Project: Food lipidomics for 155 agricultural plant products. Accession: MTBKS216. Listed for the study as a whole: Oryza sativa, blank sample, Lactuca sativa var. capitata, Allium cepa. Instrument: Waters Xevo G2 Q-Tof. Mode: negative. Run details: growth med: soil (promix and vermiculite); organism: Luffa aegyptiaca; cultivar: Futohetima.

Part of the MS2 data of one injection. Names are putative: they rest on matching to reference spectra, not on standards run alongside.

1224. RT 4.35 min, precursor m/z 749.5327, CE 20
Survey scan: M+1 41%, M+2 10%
152.9941:8 171.0070:4 255.2329:100[C16H31O2-] 256.2389:16 257.7229:2 283.2654:37[C18H35O2-] 284.2699:7 419.2551:3 511.3073:3 512.3058:2 749.5360:60[precursor]
Call: The ion is C40H78O10P-. Likely class: Glycerophospholipids. (p = 1.00)

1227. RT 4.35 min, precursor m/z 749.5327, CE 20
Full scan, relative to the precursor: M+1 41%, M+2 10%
152.9950:5 171.0078:2 255.2338:100[C16H31O2-] 256.2365:15 257.2311:4 283.2649:34[C18H35O2-] 284.2693:4 419.2523:3 493.2885:3 511.2996:2 749.5340:65[precursor]
Call: phosphatidylglycerol (or its isomer BMP); PG 16:0_18:0; C40H79O10P; [M-H]-. The spectrum gives chain length, not branching or attachment site.

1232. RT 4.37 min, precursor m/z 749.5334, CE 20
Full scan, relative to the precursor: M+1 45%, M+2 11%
152.9979:6 255.2329:100[C16H31O2-] 256.2357:12 256.2598:2 283.2634:48[C18H35O2-] 284.2673:6 419.2534:3 511.3166:3 749.5319:69[precursor]
Call: The ion is C40H78O10P-. Likely class: Glycerophospholipids. (p = 1.00)

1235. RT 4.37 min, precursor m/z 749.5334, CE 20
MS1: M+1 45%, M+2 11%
152.9973:5 255.2322:100[C16H31O2-] 256.2346:22 256.2570:3 283.2627:40 284.2643:17 419.2532:4 511.3036:7[C24H48O9P-] 749.5395:64[precursor]
Call: Lipid: PG 16:0_18:0 (C40H79O10P, [M-H]-). Branching and the place of the chain on the backbone are not determined.

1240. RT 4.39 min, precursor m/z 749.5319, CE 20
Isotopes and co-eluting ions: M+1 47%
171.0027:2 255.2331:100[C16H31O2-] 256.2337:14 257.2303:2 283.2635:39[C18H35O2-] 284.2540:4 284.2716:5 419.2384:2 419.2748:3 544.4483:5 749.5358:44[precursor]
Call: C40H78O10P-; most likely C40H79O10P as [M-H]-. No structure assigned. Likely class: Glycerophospholipids. (p = 0.99)

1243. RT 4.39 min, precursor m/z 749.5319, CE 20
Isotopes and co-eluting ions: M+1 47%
171.0084:17 255.2330:100[C16H31O2-] 256.2375:12 256.2499:5 269.2419:3 277.2109:4 283.2647:49[C18H35O2-] 284.2655:3 512.3057:5 749.5353:65[precursor]
Call: C40H78O10P-; most likely C40H79O10P as [M-H]-. No structure assigned. Likely class: Glycerophospholipids. (p = 0.99)

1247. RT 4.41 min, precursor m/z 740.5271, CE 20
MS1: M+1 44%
224.0661:2 255.2306:9 277.2184:100[C18H29O2-] 278.2148:13 278.2337:6[C14H32NO4-] 279.2343:29[C18H31O2-] 281.2346:4 283.2666:49 284.2470:3 284.2635:7 309.2752:2 474.2570:2 664.1390:3 740.5168:34[precursor]
Call: Level 3: PE 18:0_18:3 | C41H76NO8P | [M-H]-. Double-bond positions are not determined.

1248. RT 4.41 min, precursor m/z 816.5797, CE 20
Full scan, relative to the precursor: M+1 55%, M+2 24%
168.0485:3 255.2279:32 256.2355:5 279.2433:4 283.2627:3 284.2685:3 293.2469:100 294.2533:11 295.1615:2 480.2879:3 756.5535:76[C42H79NO8P-] 757.5623:26[C42H80NO8P-•] 758.5595:3 759.9699:3
Call: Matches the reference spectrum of PC 35:2: C43H82NO8P, ion [M+HCOO]-. Class: phosphatidylcholine.

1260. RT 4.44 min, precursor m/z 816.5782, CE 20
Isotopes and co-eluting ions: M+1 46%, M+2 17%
255.2316:36 256.2393:2 269.2472:7[C17H33O2-] 279.2513:7 280.2312:3 283.2683:10 293.2473:100[C19H33O2-] 294.2423:26 481.3438:2 482.3278:3 756.5572:84[C42H79NO8P-] 757.5532:34 758.5554:4 759.5617:7
Call: Head-group and chain ions give phosphatidylcholine: PC 16:0_19:2, C43H82NO8P, [M+HCOO]-. Chain lengths come from the fragments; sn-positions and double-bond positions are open.

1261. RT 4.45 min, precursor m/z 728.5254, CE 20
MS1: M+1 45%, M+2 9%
255.2351:46 256.2429:9 279.2286:3 284.2758:3 293.2490:100[C19H33O2-] 294.2521:26 294.3558:4 452.2742:3 728.5217:32[precursor]
Call: Lipid PE 16:0_19:2 (C40H76NO8P, [M-H]-), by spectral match. Double-bond positions are not determined. Compound class: phosphatidylethanolamine.

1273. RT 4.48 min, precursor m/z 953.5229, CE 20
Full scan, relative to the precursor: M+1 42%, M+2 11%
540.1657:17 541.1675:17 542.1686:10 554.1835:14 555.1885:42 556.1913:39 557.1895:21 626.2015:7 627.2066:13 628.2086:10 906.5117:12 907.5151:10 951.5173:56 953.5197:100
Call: Not annotated.

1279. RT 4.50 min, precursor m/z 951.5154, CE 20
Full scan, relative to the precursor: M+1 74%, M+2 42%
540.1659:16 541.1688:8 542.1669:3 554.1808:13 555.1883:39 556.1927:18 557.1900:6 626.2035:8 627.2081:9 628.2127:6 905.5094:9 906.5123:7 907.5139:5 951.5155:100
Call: Unassigned.

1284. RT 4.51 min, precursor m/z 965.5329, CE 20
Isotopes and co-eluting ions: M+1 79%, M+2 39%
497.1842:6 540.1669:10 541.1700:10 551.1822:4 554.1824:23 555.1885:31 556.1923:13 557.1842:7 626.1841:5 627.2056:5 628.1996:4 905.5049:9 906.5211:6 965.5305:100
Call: No annotation.

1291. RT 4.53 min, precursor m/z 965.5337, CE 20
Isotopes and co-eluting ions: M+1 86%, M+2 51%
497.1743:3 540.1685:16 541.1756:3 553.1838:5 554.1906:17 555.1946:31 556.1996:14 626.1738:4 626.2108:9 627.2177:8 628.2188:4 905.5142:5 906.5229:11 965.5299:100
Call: Unknown.

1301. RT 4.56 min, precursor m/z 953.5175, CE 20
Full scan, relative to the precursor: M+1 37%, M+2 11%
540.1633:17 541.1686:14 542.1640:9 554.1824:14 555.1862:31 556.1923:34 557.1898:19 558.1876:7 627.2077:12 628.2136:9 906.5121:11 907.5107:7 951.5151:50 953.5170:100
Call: Not annotated.

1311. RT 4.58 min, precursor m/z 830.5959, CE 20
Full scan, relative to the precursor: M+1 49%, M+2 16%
168.0443:4[C4H11NO4P-] 277.2128:4 279.2318:100[C18H31O2-] 280.2366:17 281.2474:45[C18H33O2-] 282.2519:11 283.2547:15 283.2701:17 769.5709:5 770.5745:82[C43H81NO8P-] 771.5707:46 771.8113:4 772.5819:8 830.6042:8
Call: PC 18:1_18:1, C44H84NO8P, [M+HCOO]-; phosphatidylcholine by its class-specific fragments. Double-bond positions are not determined.

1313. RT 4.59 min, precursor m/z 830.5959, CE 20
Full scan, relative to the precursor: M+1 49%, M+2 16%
224.0654:8 279.2318:100[C18H31O2-] 280.2372:16 281.2479:35[C18H33O2-] 282.2441:9[C17H32NO2-] 283.2620:27 284.2869:7 293.2484:3 504.3626:2 506.3289:3 770.5794:63 771.5799:39[C43H82NO8P-•] 772.5656:5
Call: C45H85NO10P-; most likely C44H84NO8P as [M+HCOO]-. No structure assigned. Likely class: Glycerophospholipids. (p = 0.97)

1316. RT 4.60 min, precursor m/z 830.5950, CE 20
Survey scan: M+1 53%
234.2346:2 279.2315:100[C18H31O2-] 280.2384:15 281.2451:33 282.2489:6 283.2630:32[C18H35O2-] 284.2619:7 284.2853:4 490.3320:3 508.3405:8[C25H51NO7P-] 769.5655:3 770.5729:88[C43H81NO8P-] 771.5739:48 772.5620:9
Call: Lipid: PC 18:0_18:2 (C44H84NO8P, [M+HCOO]-).

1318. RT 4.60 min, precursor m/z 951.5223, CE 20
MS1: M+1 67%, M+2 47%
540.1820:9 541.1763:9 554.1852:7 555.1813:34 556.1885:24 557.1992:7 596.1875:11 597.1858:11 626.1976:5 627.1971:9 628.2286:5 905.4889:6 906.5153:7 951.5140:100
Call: Unassigned.

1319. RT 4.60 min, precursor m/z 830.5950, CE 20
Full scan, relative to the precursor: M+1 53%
168.0415:4 279.2319:87[C18H31O2-] 280.2381:22 281.2422:19 283.2623:29 284.2630:7 488.3123:6 490.3329:3 508.3189:4 757.0765:2 769.5562:3 770.5654:100 771.5764:37[C43H82NO8P-•] 772.5755:12
Call: PC 18:0_18:2, C44H84NO8P, [M+HCOO]-; phosphatidylcholine by its class-specific fragments. Chain lengths come from the fragments; sn-positions and double-bond positions are open.

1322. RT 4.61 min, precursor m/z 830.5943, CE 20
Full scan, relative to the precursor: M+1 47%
224.0672:3 279.2333:100[C18H31O2-] 280.2325:11 281.2445:13 282.2585:4 283.2623:35 283.3448:3 284.2728:7 508.3425:3 770.5769:53 771.5779:27[C43H82NO8P-•] 772.5703:8 830.5925:7[precursor]
Call: Lipid: PC 18:0_18:2 (C44H84NO8P, [M+HCOO]-). Chain lengths come from the fragments; sn-positions and double-bond positions are open.

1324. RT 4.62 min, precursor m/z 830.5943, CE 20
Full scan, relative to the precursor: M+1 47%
224.0651:4 278.2244:3 279.2312:100 279.3327:4 280.2387:19 281.2466:17 282.2518:6 283.2644:33[C18H35O2-] 284.2665:13 490.3274:3 770.5729:76[C43H81NO8P-] 771.5765:48[C43H82NO8P-•] 772.5894:14[C43H83NO8P-] 830.5941:10[precursor]
Call: phosphatidylcholine; PC 36:2; C44H84NO8P; [M+HCOO]-. Sum composition; the individual chains are not resolved.

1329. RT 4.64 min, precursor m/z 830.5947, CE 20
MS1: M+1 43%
271.9073:3 279.2336:100[C18H31O2-] 280.2367:25 281.2492:12[C18H33O2-] 283.2656:35[C18H35O2-] 284.2777:7 508.3346:4 770.5698:76[C43H81NO8P-] 771.5696:51 772.5789:10 772.6281:2 773.5574:3 830.5928:12[precursor]
Call: Level 3: PC 36:2 | C44H84NO8P | [M+HCOO]-. Sum composition; the individual chains are not resolved.

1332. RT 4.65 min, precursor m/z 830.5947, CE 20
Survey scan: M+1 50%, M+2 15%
277.2264:3 279.2334:100[C18H31O2-] 280.2374:20 281.2384:2 281.2509:5 282.2538:3 283.2635:38[C18H35O2-] 284.2690:4 508.3541:3 770.5723:74[C43H81NO8P-] 771.5770:37 771.7570:2 772.5824:13 830.6006:5[precursor]
Call: PC 18:0_18:2, C44H84NO8P, [M+HCOO]-; phosphatidylcholine by its class-specific fragments. Double-bond positions are not determined.

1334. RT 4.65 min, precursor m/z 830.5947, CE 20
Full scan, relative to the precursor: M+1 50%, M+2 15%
279.2337:100[C18H31O2-] 280.2339:14 281.2417:7 283.2617:31 284.2743:10 508.3394:6[C25H51NO7P-] 770.5729:85[C43H81NO8P-] 770.7881:4 770.9037:4 771.5808:33[C43H82NO8P-•] 772.5729:6 830.5938:10[precursor]
Call: C45H85NO10P-; most likely C44H84NO8P as [M+HCOO]-. No structure assigned. Likely class: Glycerophospholipids. (p = 1.00)

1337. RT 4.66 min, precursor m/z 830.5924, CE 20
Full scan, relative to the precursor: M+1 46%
168.0408:4 206.0676:2 279.2334:100[C18H31O2-] 280.2389:21 281.2524:9 283.2633:41[C18H35O2-] 284.2663:6 508.3377:3 508.5294:3 769.5745:3 770.5671:82[C43H81NO8P-] 770.6694:3 771.5706:41 772.5811:12
Call: Fragments are those of a phosphatidylcholine. Mass fits PC 18:0_18:2, C44H84NO8P, as [M+HCOO]-. Double-bond positions are not determined.

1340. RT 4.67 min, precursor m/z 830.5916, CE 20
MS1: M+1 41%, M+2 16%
224.0699:3 277.2188:3 279.2317:100[C18H31O2-] 280.2329:29 281.2480:17[C18H33O2-] 283.2628:35[C18H35O2-] 284.2680:8 490.3216:4 508.3286:7[C28H46NO7-] 770.5682:79[C43H81NO8P-] 771.5695:38 772.5767:6 773.5620:4 830.5827:10[precursor]
Call: Lipid: PC 36:2 (C44H84NO8P, [M+HCOO]-).

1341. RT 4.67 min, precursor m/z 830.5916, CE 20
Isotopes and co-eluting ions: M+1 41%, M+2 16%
279.2328:100[C18H31O2-] 280.2362:17 281.2458:5 283.2662:35[C18H35O2-] 284.2591:11[C17H34NO2-] 508.3422:5[C25H51NO7P-] 509.3473:3 553.2803:2 770.5709:83[C43H81NO8P-] 770.6743:4 771.5719:43 771.7637:2 772.5747:9 830.5798:9
Call: Fragments are those of a phosphatidylcholine. Mass fits PC 18:0_18:2, C44H84NO8P, as [M+HCOO]-. Chain lengths come from the fragments; sn-positions and double-bond positions are open.

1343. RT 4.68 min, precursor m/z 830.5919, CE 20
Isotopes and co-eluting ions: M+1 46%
279.2342:100[C18H31O2-] 280.2386:32 281.2532:6 283.2642:39[C18H35O2-] 284.2697:8 291.0263:4 504.2860:3 508.3438:5[C25H51NO7P-] 509.3386:3 628.4141:3 770.5725:81[C43H81NO8P-] 771.5753:43[C43H82NO8P-•] 772.5842:9[C43H83NO8P-] 830.5834:5[precursor]
Call: Level 3: PC 18:0_18:2 | C44H84NO8P | [M+HCOO]-.

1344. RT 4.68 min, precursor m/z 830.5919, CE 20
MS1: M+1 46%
168.0469:3 279.2323:91[C18H31O2-] 280.2406:16 281.2394:7 283.2621:34 283.2857:7 284.2673:10 508.3530:5 611.3720:3 770.5734:100[C43H81NO8P-] 771.5835:38 772.5745:15 830.6005:15[precursor]
Call: Lipid: PC 18:0_18:2 (C44H84NO8P, [M+HCOO]-). Chain lengths come from the fragments; sn-positions and double-bond positions are open.
